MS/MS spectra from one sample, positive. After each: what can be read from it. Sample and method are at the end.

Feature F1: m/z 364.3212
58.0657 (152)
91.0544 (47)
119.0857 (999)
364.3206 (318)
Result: The ion is C23H42NO2+. Likely class: Benzene and substituted derivatives. Retention time: 282 s.

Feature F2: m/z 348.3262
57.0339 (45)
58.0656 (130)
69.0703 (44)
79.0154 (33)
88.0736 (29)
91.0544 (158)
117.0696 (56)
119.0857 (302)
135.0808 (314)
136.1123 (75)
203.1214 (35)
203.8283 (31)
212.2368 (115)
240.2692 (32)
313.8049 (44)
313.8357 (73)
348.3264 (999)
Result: The ion is C23H42NO+. Likely class: Benzene and substituted derivatives. Retention time: 298 s.

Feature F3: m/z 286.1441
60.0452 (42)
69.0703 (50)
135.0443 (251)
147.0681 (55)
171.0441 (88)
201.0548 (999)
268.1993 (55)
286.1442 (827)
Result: The ion is C17H20NO3+. Likely class: Benzodioxoles. Retention time: 276 s.

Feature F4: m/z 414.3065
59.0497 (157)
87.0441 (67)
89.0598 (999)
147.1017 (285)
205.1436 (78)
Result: Likely formula C19H40O8 ([M+NH4]+, ion C19H44NO8+). Retention time: 192 s.

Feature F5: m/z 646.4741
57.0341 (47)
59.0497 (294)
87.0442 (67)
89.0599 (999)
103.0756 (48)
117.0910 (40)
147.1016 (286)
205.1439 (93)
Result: Likely formula C31H64O12 ([M+NH4]+, ion C31H68NO12+). Retention time: 249 s.
Possible structures for C31H64O12 [M+NH4]+ (probability): CC(CO)OCC(C)OCC(C)OCC(C)OCC(C)OCC(C)OCC(C)OCC(C)OCC(C)OCCOCCO (in silico): 13% | COCC(O)COC(C)COC(C)COC(C)COC(C)COC(C)COC(C)COC(C)COC(C)COC(C)CO: 6% | CC(O)COC(C)COC(C)COC(C)COC(C)COC(C)COC(C)COC(C)COC(C)COCCOCCO (in silico): 3% | other: 78%

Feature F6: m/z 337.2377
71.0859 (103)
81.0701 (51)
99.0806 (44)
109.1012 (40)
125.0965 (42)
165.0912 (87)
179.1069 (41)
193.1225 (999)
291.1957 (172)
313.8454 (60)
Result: The ion is C20H33O4+. Likely class: Fatty Acyls. Retention time: 372 s.

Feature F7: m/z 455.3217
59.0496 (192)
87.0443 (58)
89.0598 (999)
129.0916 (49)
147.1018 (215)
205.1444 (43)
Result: The ion is C22H47O9+. Likely class: Organooxygen compounds. Retention time: 207 s.

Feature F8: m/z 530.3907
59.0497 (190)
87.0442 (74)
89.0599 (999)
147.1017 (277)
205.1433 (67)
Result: Likely formula C25H52O10 ([M+NH4]+, ion C25H56NO10+). Retention time: 223 s.
Possible structures for C25H52O10 [M+NH4]+ (probability): CC(CO)OCC(C)OCC(C)OCC(C)OCC(C)OCC(C)OCC(C)OCCOCCO (in silico): 8% | COCC(O)COC(C)COC(C)COC(C)COC(C)COC(C)COC(C)COC(C)CO: 3% | other: 89%

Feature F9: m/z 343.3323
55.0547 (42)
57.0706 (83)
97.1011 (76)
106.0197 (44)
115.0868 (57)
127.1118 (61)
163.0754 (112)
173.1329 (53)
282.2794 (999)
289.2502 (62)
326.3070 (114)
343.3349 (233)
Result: Likely formula C20H42N2O2 ([M+H]+, ion C20H43N2O2+). Retention time: 310 s.
Possible structures for C20H42N2O2 [M+H]+ (probability): N-(2-aminoethyl)-12-hydroxyoctadecanamide, CCCCCCC(O)CCCCCCCCCCC(=O)NCCN: 9% | N-[2-(2-hydroxyethylamino)ethyl]hexadecanamide, CCCCCCCCCCCCCCCC(=O)NCCNCCO: 7% | N-[2-(2-aminoethoxy)ethyl]hexadecanamide, CCCCCCCCCCCCCCCC(=O)NCCOCCN: 4% | other: 80%

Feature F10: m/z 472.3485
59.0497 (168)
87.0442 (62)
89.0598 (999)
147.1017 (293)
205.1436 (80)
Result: Likely formula C22H46O9 ([M+NH4]+, ion C22H50NO9+). Likely class: Organooxygen compounds. Retention time: 207 s.

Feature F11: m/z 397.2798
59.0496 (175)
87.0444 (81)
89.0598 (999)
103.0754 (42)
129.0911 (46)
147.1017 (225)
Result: Likely formula C19H40O8 ([M+H]+, ion C19H41O8+). Likely class: Organooxygen compounds. Retention time: 192 s.
Possible structures for C19H40O8 [M+H]+ (probability): CC(CO)OCC(C)OCC(C)OCC(C)OCC(C)OCCOCCO (in silico): 7% | COCC(O)COC(C)COC(C)COC(C)COC(C)COC(C)CO: 6% | other: 87%

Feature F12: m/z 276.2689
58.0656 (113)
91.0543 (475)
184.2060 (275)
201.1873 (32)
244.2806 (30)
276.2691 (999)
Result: The ion is C19H34N+. Likely class: Benzene and substituted derivatives. Retention time: 288 s.

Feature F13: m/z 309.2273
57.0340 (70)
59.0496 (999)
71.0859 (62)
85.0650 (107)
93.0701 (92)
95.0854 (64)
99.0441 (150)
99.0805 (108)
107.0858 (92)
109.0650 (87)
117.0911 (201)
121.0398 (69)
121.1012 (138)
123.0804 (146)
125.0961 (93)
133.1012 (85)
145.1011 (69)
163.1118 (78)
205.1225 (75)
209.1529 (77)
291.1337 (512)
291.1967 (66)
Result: Likely formula C15H32O6 ([M+H]+, ion C15H33O6+). Likely class: Organooxygen compounds. Retention time: 184 s.
Possible structures for C15H32O6 [M+H]+ (probability): PPG (5), CC(O)COC(C)COC(C)COC(C)COC(C)CO: 12% | other: 88%

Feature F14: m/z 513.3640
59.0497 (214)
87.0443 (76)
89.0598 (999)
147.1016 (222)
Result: The ion is C25H53O10+. Retention time: 222 s.

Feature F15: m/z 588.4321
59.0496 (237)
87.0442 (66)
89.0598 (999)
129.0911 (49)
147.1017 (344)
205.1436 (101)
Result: Likely formula C28H58O11 ([M+NH4]+, ion C28H62NO11+). Likely class: Organooxygen compounds. Retention time: 236 s.
Possible structures for C28H58O11 [M+NH4]+ (probability): CC(CO)OCC(C)OCC(C)OCC(C)OCC(C)OCC(C)OCC(C)OCC(C)OCCOCCO (in silico): 19% | CC(O)COC(C)COC(C)COC(C)COC(C)COC(C)COC(C)COC(C)COCCOCCO (in silico): 3% | other: 78%

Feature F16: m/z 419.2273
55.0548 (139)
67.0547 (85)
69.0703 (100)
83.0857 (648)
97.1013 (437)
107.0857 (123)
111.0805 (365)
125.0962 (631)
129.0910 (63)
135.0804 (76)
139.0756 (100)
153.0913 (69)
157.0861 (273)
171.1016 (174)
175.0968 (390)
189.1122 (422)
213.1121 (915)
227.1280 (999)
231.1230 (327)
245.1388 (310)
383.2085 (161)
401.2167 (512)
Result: Ion formula probably C20H35O9+. This ion alone may not settle the call. Retention time: 230 s.

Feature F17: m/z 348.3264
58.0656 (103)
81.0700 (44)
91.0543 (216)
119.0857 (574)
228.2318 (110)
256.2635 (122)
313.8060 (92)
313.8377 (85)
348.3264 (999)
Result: The ion is C23H42NO+. Likely class: Benzene and substituted derivatives. Retention time: 263 s.

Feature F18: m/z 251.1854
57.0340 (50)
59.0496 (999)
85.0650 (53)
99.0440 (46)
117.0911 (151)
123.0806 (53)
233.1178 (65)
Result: Likely formula C12H26O5 ([M+H]+, ion C12H27O5+). Likely class: Organooxygen compounds. Retention time: 162 s.
Possible structures for C12H26O5 [M+H]+ (probability): Tetrapropylene glycol, CC(O)COC(C)COC(C)COC(C)CO: 48% | CC(O)COCC(C)OC(C)COCC(C)O: 5% | 1-[2-[2-(2-hydroxypropoxy)propoxy]propoxy]propan-2-ol, CC(O)COCC(C)OCC(C)OCC(C)O: 4% | CC(O)COC(C)COCC(C)OCC(C)O: 4% | other: 39%

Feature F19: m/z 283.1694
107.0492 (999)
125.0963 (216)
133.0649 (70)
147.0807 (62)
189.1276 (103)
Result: The ion is C19H23O2+. Retention time: 208 s.

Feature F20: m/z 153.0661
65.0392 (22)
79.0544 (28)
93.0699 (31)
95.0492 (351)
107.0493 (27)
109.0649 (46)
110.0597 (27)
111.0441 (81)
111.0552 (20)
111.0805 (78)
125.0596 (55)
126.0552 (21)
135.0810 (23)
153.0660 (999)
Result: Likely formula C7H8N2O2 ([M+H]+, ion C7H9N2O2+). Retention time: 25 s.
Possible structures for C7H8N2O2 [M+H]+ (probability): N1-Methyl-2-pyridone-5-carboxamide, Cn1cc(C(N)=O)ccc1=O: 26% | other: 74%

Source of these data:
Source: Homo sapiens
Instrument: Q Exactive
Sample metadata: material: skin swab
Data set: Pharm vs Control Skin study
